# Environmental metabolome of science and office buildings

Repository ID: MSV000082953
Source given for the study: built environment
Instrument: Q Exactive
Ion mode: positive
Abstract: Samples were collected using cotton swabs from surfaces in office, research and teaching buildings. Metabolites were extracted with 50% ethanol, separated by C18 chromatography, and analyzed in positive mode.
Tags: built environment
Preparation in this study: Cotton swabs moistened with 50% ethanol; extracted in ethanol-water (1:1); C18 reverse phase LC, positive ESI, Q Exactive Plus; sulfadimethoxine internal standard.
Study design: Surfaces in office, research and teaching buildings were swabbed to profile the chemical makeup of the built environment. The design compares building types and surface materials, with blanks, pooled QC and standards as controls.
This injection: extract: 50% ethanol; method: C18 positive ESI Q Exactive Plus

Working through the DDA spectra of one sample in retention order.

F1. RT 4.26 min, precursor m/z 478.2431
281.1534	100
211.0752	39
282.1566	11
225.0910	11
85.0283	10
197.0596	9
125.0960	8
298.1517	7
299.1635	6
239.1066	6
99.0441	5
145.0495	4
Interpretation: Ion C25H36NO8+, likely [M+NH4]+ of C25H32O8; structure open. (p = 0.96).
Peaks: 299.1635 = C19H23O3+ | 281.1534 = C19H21O2+ | 239.1066 = C16H15O2+ | 225.0910 = C15H13O2+ | 211.0752 = C14H11O2+ | 197.0596 = C13H9O2+ | 145.0495 = C6H9O4+ | 99.0441 = C5H7O2+ | 85.0283 = C4H5O2+

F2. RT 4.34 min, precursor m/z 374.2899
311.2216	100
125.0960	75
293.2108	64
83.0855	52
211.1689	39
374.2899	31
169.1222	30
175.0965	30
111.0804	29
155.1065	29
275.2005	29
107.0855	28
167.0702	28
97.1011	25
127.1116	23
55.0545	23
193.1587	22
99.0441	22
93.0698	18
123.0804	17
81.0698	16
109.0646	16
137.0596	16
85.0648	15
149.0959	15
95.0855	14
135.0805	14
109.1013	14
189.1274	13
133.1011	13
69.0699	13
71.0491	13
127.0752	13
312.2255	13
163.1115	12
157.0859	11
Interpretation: The ion is C20H40NO5+. (p = 0.93).
Peaks: 374.2899 = C20H40NO5+ precursor | 311.2216 = C18H31O4+ loss of C2H9NO | 293.2108 = C18H29O3+ loss of C2H11NO2 | 275.2005 = C18H27O2+ loss of C2H13NO3 | 211.1689 = C13H23O2+ | 193.1587 = C13H21O+ | 189.1274 = C13H17O+ | 175.0965 = C8H15O4+ | 169.1222 = C10H17O2+ | 167.0702 = C9H11O3+ | 163.1115 = C11H15O+ | 157.0859 = C8H13O3+ | 155.1065 = C9H15O2+ | 149.0959 = C10H13O+ | 137.0596 = C8H9O2+ | 135.0805 = C9H11O+ | 133.1011 = C10H13+ | 127.1116 = C8H15O+ | 127.0752 = C7H11O2+ | 123.0804 = C8H11O+ | 111.0804 = C7H11O+ | 109.1013 = C8H13+ | 109.0646 = C7H9O+ | 107.0855 = C8H11+ | 99.0441 = C5H7O2+ | 97.1011 = C7H13+ | 95.0855 = C7H11+ | 93.0698 = C7H9+ | 85.0648 = C5H9O+ | 83.0855 = C6H11+ | 81.0698 = C6H9+ | 71.0491 = C4H7O+ | 69.0699 = C5H9+ | 55.0545 = C4H7+

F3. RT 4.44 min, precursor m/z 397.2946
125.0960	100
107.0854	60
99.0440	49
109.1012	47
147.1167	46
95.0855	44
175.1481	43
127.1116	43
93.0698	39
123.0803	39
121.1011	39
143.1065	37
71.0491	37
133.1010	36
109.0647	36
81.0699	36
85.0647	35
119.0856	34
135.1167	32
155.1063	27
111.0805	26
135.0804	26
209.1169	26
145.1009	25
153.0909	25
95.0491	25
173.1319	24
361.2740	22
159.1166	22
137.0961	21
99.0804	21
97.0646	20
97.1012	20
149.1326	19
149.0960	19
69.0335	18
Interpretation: Ion C23H41O5+, likely [M+H]+ of C23H40O5; structure open. (p = 0.87).
Peaks: 361.2740 = C23H37O3+ loss of 2 H2O | 209.1169 = C12H17O3+ | 175.1481 = C13H19+ | 173.1319 = C13H17+ | 159.1166 = C12H15+ | 155.1063 = C9H15O2+ | 153.0909 = C9H13O2+ | 149.1326 = C11H17+ | 149.0960 = C10H13O+ | 147.1167 = C11H15+ | 145.1009 = C11H13+ | 143.1065 = C8H15O2+ | 137.0961 = C9H13O+ | 135.1167 = C10H15+ | 135.0804 = C9H11O+ | 133.1010 = C10H13+ | 127.1116 = C8H15O+ | 123.0803 = C8H11O+ | 121.1011 = C9H13+ | 119.0856 = C9H11+ | 111.0805 = C7H11O+ | 109.1012 = C8H13+ | 109.0647 = C7H9O+ | 107.0854 = C8H11+ | 99.0804 = C6H11O+ | 99.0440 = C5H7O2+ | 97.1012 = C7H13+ | 97.0646 = C6H9O+ | 95.0855 = C7H11+ | 95.0491 = C6H7O+ | 93.0698 = C7H9+ | 85.0647 = C5H9O+ | 81.0699 = C6H9+ | 71.0491 = C4H7O+ | 69.0335 = C4H5O+

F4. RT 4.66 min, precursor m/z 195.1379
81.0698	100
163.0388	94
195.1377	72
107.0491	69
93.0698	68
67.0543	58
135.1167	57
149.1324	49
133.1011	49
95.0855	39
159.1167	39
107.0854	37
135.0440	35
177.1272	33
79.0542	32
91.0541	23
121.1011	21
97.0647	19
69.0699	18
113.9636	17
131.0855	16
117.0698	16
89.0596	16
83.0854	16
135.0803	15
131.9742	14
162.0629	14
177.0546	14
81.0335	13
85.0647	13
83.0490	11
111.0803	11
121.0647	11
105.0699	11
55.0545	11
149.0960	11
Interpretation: The ion is C12H19O2+. (p = 1.00).
Peaks: 195.1377 = C12H19O2+ precursor | 177.1272 = C12H17O+ loss of H2O | 159.1167 = C12H15+ loss of 2 H2O | 149.1324 = C11H17+ loss of CH2O2 | 149.0960 = C10H13O+ loss of C2H6O | 135.1167 = C10H15+ loss of C2H4O2 | 135.0803 = C9H11O+ loss of C3H8O | 133.1011 = C10H13+ loss of C2H6O2 | 131.0855 = C10H11+ loss of C2H8O2 | 121.1011 = C9H13+ loss of C3H6O2 | 121.0647 = C8H9O+ loss of C4H10O | 117.0698 = C9H9+ loss of C3H10O2 | 111.0803 = C7H11O+ loss of C5H8O | 107.0854 = C8H11+ loss of C4H8O2 | 107.0491 = C7H7O+ loss of C5H12O | 105.0699 = C8H9+ loss of C4H10O2 | 97.0647 = C6H9O+ loss of C6H10O | 95.0855 = C7H11+ | 93.0698 = C7H9+ | 91.0541 = C7H7+ | 85.0647 = C5H9O+ | 83.0854 = C6H11+ | 83.0490 = C5H7O+ | 81.0698 = C6H9+ | 81.0335 = C5H5O+ | 79.0542 = C6H7+ | 69.0699 = C5H9+ | 67.0543 = C5H7+ | 55.0545 = C4H7+

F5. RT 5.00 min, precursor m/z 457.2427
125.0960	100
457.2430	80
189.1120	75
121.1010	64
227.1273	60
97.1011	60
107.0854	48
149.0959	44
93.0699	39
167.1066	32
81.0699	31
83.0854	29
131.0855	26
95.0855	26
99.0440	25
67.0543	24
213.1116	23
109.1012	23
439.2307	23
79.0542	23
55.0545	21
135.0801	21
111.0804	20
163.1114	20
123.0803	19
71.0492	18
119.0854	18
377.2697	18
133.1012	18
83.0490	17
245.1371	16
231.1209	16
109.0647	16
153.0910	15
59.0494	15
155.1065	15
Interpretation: Best ion formula, uncertain: C23H37O9+. This ion alone may not settle the call. (p = 0.86).
Peaks: 457.2430 = C23H37O9+ precursor | 227.1273 = C12H19O4+ | 213.1116 = C11H17O4+ | 189.1120 = C9H17O4+ | 167.1066 = C10H15O2+ | 163.1114 = C11H15O+ | 155.1065 = C9H15O2+ | 153.0910 = C9H13O2+ | 149.0959 = C10H13O+ | 135.0801 = C9H11O+ | 133.1012 = C10H13+ | 131.0855 = C10H11+ | 123.0803 = C8H11O+ | 121.1010 = C9H13+ | 119.0854 = C9H11+ | 111.0804 = C7H11O+ | 109.1012 = C8H13+ | 109.0647 = C7H9O+ | 107.0854 = C8H11+ | 99.0440 = C5H7O2+ | 97.1011 = C7H13+ | 95.0855 = C7H11+ | 93.0699 = C7H9+ | 83.0854 = C6H11+ | 83.0490 = C5H7O+ | 81.0699 = C6H9+ | 79.0542 = C6H7+ | 71.0492 = C4H7O+ | 67.0543 = C5H7+ | 59.0494 = C3H7O+ | 55.0545 = C4H7+
